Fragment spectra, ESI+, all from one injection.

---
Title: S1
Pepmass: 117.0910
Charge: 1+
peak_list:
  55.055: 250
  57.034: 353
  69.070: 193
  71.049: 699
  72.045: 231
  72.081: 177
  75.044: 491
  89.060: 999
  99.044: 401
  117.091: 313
Likely formula C6H12O2 ([M+H]+, ion C6H13O2+). Estimated probability 0.96. tR 0.1 min.
Candidates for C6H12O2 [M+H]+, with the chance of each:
- 36% hexanoate, CCCCCC(=O)O
- 11% 2-Methylvaleric Acid, CCCC(C)C(=O)O
- 5% 4-Methylvaleric acid, CC(C)CCC(=O)O
- 4% 2-ethylbutyric acid, CCC(CC)C(=O)O
- 44% other
Peaks:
- 117.091 = precursor
- 89.060 = C4H9O2+ (loss of C2H4)
- 75.044 = C3H7O2+ (loss of C3H6)
- 71.049 = C4H7O+ (loss of C2H6O)
- 69.070 = C5H9+ (loss of CH4O2)
- 57.034 = C3H5O+ (loss of C3H8O)
- 55.055 = C4H7+ (loss of C2H6O2)

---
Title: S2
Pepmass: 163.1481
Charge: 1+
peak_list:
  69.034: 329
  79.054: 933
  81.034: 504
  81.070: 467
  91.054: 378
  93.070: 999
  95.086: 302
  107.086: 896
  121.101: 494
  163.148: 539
The ion is C12H19+. Estimated probability 1.00. tR 0.1 min.
Peaks:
- 163.148 = precursor
- 121.101 = C9H13+ (loss of C3H6)
- 107.086 = C8H11+ (loss of C4H8)
- 95.086 = C7H11+ (loss of C5H8)
- 93.070 = C7H9+ (loss of C5H10)
- 91.054 = C7H7+ (loss of C5H12)
- 81.070 = C6H9+ (loss of C6H10)
- 79.054 = C6H7+ (loss of C6H12)

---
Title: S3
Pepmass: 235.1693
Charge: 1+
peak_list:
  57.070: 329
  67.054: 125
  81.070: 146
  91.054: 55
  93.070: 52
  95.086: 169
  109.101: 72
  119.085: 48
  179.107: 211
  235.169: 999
The ion is C15H23O2+. Estimated probability 1.00. tR 0.1 min.
Peaks:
- 235.169 = precursor
- 179.107 = C11H15O2+ (loss of C4H8)
- 119.085 = C9H11+
- 109.101 = C8H13+
- 95.086 = C7H11+
- 93.070 = C7H9+
- 91.054 = C7H7+
- 81.070 = C6H9+
- 67.054 = C5H7+
- 57.070 = C4H9+

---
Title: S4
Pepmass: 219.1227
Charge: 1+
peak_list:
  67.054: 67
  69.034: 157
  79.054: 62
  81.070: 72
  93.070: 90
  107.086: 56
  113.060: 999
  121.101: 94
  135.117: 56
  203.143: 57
Likely formula C10H18O5 ([M+H]+, ion C10H19O5+). Estimated probability 0.92. tR 0.1 min.
Peaks:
- 121.101 = C9H13+ (loss of CH6O5)
- 113.060 = C6H9O2+
- 107.086 = C8H11+
- 93.070 = C7H9+
- 81.070 = C6H9+
- 79.054 = C6H7+
- 69.034 = C4H5O+
- 67.054 = C5H7+

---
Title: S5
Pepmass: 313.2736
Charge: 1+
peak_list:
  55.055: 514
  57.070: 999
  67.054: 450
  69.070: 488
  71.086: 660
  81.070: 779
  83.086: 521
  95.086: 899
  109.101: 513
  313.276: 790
No confident match or formula. tR 0.1 min.

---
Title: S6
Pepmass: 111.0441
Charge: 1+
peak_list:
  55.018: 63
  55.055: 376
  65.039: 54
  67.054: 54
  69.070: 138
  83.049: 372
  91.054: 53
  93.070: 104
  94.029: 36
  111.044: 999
The ion is C6H7O2+. Estimated probability 1.00. tR 0.2 min.
Peaks:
- 111.044 = precursor
- 83.049 = C5H7O+ (loss of CO)
- 67.054 = C5H7+ (loss of CO2)
- 65.039 = C5H5+ (loss of CH2O2)
- 55.055 = C4H7+ (loss of C2O2)
- 55.018 = C3H3O+ (loss of C3H4O)

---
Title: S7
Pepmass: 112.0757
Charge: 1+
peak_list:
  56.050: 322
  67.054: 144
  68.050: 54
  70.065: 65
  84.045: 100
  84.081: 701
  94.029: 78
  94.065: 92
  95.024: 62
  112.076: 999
Likely formula C6H9NO ([M+H]+, ion C6H10NO+). Estimated probability 0.90. tR 0.2 min.
Candidates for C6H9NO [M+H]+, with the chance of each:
- 32% 2,3,4,5-tetrahydropyridine-6-carbaldehyde, O=CC1=NCCCC1
- 8% 1,2,3,4-tetrahydropyridine-5-carbaldehyde, O=CC1=CNCCC1
- 60% other
Peaks:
- 112.076 = precursor
- 94.065 = C6H8N+ (loss of H2O)
- 84.081 = C5H10N+ (loss of CO)
- 84.045 = C4H6NO+ (loss of C2H4)
- 70.065 = C4H8N+ (loss of C2H2O)
- 68.050 = C4H6N+ (loss of C2H4O)
- 67.054 = C5H7+ (loss of CH3NO)
- 56.050 = C3H6N+ (loss of C3H4O)

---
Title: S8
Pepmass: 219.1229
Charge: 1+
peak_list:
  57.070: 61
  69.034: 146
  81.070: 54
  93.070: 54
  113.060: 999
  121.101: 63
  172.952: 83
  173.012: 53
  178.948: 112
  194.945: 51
Likely formula C10H18O5 ([M+H]+, ion C10H19O5+). Estimated probability 0.98. tR 0.6 min.
Peaks:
- 121.101 = C9H13+ (loss of CH6O5)
- 113.060 = C6H9O2+
- 93.070 = C7H9+
- 81.070 = C6H9+
- 69.034 = C4H5O+
- 57.070 = C4H9+

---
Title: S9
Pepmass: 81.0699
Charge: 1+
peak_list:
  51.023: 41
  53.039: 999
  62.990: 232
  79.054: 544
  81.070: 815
The ion is C6H9+. Estimated probability 0.99. tR 0.6 min.
Peaks:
- 81.070 = precursor
- 53.039 = C4H5+ (loss of C2H4)
- 51.023 = C4H3+ (loss of C2H6)

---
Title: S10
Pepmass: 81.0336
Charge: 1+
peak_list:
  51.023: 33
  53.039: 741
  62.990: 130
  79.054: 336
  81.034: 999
The ion is C5H5O+. Estimated probability 0.97. tR 0.6 min.
Peaks:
- 81.034 = precursor
- 53.039 = C4H5+ (loss of CO)
- 51.023 = C4H3+ (loss of CH2O)

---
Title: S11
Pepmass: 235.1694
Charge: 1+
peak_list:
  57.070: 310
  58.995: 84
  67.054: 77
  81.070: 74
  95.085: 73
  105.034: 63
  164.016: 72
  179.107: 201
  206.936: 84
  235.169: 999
The ion is C15H23O2+. Estimated probability 1.00. tR 0.8 min.
Peaks:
- 235.169 = precursor
- 179.107 = C11H15O2+ (loss of C4H8)
- 105.034 = C7H5O+
- 95.085 = C7H11+
- 81.070 = C6H9+
- 67.054 = C5H7+
- 57.070 = C4H9+

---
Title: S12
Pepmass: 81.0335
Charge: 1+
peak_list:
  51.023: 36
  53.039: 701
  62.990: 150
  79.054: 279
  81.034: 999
The ion is C5H5O+. Estimated probability 1.00. tR 1.0 min.
Peaks:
- 81.034 = precursor
- 53.039 = C4H5+ (loss of CO)
- 51.023 = C4H3+ (loss of CH2O)

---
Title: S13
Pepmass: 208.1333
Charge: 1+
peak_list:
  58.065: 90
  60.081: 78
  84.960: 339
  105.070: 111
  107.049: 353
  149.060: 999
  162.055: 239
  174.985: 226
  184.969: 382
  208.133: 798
The ion is C12H18NO2+. This ion alone may not settle the call. Estimated probability 0.93. tR 2.3 min.
Peaks:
- 208.133 = precursor
- 149.060 = C9H9O2+ (loss of C3H9N)
- 107.049 = C7H7O+
- 105.070 = C8H9+
- 60.081 = C3H10N+
- 58.065 = C3H8N+

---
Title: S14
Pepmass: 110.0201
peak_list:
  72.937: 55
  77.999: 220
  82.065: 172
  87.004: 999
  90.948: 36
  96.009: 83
Not annotated. tR 2.3 min.

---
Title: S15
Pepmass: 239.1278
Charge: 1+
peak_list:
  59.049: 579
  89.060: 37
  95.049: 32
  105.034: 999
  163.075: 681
Likely formula C13H18O4 ([M+H]+, ion C13H19O4+). Estimated probability 0.98. tR 2.8 min.
Candidates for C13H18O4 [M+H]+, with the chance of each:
- 14% 2-[2-(2-methoxyethoxy)ethoxy]-1-phenylethanone, COCCOCCOCC(=O)c1ccccc1
- 9% 1-(2-hydroxypropoxy)propan-2-yl benzoate, CC(O)COCC(C)OC(=O)c1ccccc1
- 77% other
Peaks:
- 163.075 = C10H11O2+ (loss of C3H8O2)
- 105.034 = C7H5O+
- 59.049 = C3H7O+

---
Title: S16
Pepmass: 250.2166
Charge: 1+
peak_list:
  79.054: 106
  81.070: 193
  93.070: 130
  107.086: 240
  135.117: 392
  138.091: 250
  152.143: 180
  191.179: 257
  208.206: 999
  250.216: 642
The ion is C16H28NO+. Estimated probability 0.99. tR 2.9 min.
Peaks:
- 250.216 = precursor
- 208.206 = C14H26N+ (loss of C2H2O)
- 191.179 = C14H23+ (loss of C2H5NO)
- 152.143 = C10H18N+ (loss of C6H10O)
- 138.091 = C8H12NO+
- 135.117 = C10H15+
- 107.086 = C8H11+
- 93.070 = C7H9+
- 81.070 = C6H9+
- 79.054 = C6H7+

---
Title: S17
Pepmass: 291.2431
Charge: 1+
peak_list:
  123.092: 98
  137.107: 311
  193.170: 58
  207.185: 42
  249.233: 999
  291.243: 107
Ion formula probably C18H31N2O+. Estimated probability 0.60. tR 2.9 min.
Peaks:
- 291.243 = precursor
- 249.233 = C16H29N2+ (loss of C2H2O)
- 207.185 = C13H23N2+ (loss of C5H8O)
- 193.170 = C12H21N2+ (loss of C6H10O)
- 137.107 = C8H13N2+
- 123.092 = C7H11N2+

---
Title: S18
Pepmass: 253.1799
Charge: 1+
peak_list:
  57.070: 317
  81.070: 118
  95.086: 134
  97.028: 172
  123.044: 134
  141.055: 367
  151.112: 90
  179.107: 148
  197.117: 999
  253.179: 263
Likely formula C15H24O3 ([M+H]+, ion C15H25O3+). Estimated probability 0.92. tR 3.0 min.
Candidates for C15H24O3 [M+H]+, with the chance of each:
- 9% 5,7-ditert-butyl-8-oxabicyclo[3.2.1]octane-3,6-dione, CC(C)(C)C1C(=O)C2(C(C)(C)C)CC(=O)CC1O2
- 4% CC(C)(C)CC(=O)C=CC=CC(=O)OC(C)(C)C (in silico)
- 87% other
Peaks:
- 253.179 = precursor
- 197.117 = C11H17O3+ (loss of C4H8)
- 179.107 = C11H15O2+ (loss of C4H10O)
- 151.112 = C10H15O+
- 141.055 = C7H9O3+
- 123.044 = C7H7O2+
- 97.028 = C5H5O2+
- 95.086 = C7H11+
- 81.070 = C6H9+
- 57.070 = C4H9+

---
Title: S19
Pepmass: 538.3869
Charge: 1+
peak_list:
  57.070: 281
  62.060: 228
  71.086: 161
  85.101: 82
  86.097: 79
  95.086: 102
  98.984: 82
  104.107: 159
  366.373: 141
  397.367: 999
lysophosphatidylethanolamine; LPE 22:0; C27H56NO7P; [M+H]+. tR 3.3 min.
Peaks:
- 397.367 = C25H49O3+
- 366.373 = C24H48NO+
- 98.984 = H4O4P+
- 95.086 = C7H11+
- 85.101 = C6H13+
- 71.086 = C5H11+
- 62.060 = C2H8NO+
- 57.070 = C4H9+

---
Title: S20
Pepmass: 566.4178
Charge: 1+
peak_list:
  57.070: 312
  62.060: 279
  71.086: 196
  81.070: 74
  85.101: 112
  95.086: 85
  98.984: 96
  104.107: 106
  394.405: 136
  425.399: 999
lysophosphatidylethanolamine; LPE 24:0; C29H60NO7P; [M+H]+. tR 3.4 min.
Peaks:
- 425.399 = C27H53O3+
- 394.405 = C26H52NO+
- 98.984 = H4O4P+
- 95.086 = C7H11+
- 85.101 = C6H13+
- 81.070 = C6H9+
- 71.086 = C5H11+
- 62.060 = C2H8NO+
- 57.070 = C4H9+

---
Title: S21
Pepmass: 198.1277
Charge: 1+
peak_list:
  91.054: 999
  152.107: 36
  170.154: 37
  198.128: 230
The ion is C14H16N+. Class: Benzene and substituted derivatives. Estimated probability 1.00. tR 3.5 min.
Peaks:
- 198.128 = precursor
- 91.054 = C7H7+

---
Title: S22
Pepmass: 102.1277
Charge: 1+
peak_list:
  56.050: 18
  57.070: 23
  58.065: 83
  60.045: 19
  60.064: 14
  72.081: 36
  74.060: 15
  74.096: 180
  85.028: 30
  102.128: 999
The ion is C6H16N+. Class: Organonitrogen compounds. May be an in-source fragment. Estimated probability 1.00. tR 3.6 min.
Peaks:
- 102.128 = precursor
- 74.096 = C4H12N+ (loss of C2H4)
- 72.081 = C4H10N+ (loss of C2H6)
- 58.065 = C3H8N+ (loss of C3H8)
- 57.070 = C4H9+ (loss of C2H7N)

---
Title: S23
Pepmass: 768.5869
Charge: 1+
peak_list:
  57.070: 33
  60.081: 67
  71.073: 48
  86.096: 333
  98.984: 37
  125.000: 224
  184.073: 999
The ion is C44H83NO7P+. Class: Glycerophospholipids. Estimated probability 0.96. tR 3.7 min.
Peaks:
- 184.073 = C5H15NO4P+
- 125.000 = C2H6O4P+
- 86.096 = C5H12N+
- 60.081 = C3H10N+

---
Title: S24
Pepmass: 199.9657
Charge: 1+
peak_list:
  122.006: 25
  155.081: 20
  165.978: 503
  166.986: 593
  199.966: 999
Likely formula C7H5NS3 ([M+H]+, ion C7H6NS3+). Estimated probability 0.97. tR 3.7 min.
Candidates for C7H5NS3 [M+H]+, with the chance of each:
- 38% 2-(disulfanyl)-1,3-benzothiazole, SSc1nc2ccccc2s1
- 62% other
Peaks:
- 199.966 = precursor
- 166.986 = C7H5NS2+•
- 165.978 = C7H4NS2+ (loss of H2S)
- 122.006 = C6H4NS+ (loss of CH2S2)

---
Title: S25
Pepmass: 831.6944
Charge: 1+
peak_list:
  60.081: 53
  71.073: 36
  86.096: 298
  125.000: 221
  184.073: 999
The ion is C47H96N2O7P+. This ion alone may not settle the call. Estimated probability 0.98. tR 4.1 min.
Peaks:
- 184.073 = C5H15NO4P+
- 125.000 = C2H6O4P+
- 86.096 = C5H12N+
- 60.081 = C3H10N+

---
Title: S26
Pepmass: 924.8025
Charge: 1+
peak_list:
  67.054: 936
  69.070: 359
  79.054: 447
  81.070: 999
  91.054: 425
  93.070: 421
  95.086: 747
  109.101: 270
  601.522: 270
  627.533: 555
[M+NH4]+ of TG 56:6, C59H102O6 (rule-based lipid annotation). Sum composition; the individual chains are not resolved. tR 4.5 min.
Peaks:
- 627.533 = C41H71O4+
- 601.522 = C39H69O4+
- 109.101 = C8H13+
- 95.086 = C7H11+
- 93.070 = C7H9+
- 91.054 = C7H7+
- 81.070 = C6H9+
- 79.054 = C6H7+
- 69.070 = C5H9+
- 67.054 = C5H7+

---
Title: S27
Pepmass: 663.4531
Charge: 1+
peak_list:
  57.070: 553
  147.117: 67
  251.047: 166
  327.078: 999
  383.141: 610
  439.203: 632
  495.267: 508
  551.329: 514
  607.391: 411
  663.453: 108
Unassigned. tR 5.0 min.

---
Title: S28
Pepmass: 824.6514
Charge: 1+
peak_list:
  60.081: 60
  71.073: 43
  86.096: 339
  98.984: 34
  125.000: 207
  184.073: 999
Likely formula C48H90NO7P ([M+H]+, ion C48H91NO7P+). Class: Glycerophospholipids. Estimated probability 0.95. tR 5.6 min.
Peaks:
- 184.073 = C5H15NO4P+
- 125.000 = C2H6O4P+
- 86.096 = C5H12N+
- 60.081 = C3H10N+

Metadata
MS platform: Q Exactive
Run type: blank
Method: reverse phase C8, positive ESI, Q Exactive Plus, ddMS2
Study: Mice GIMap Large-Intestine Positive
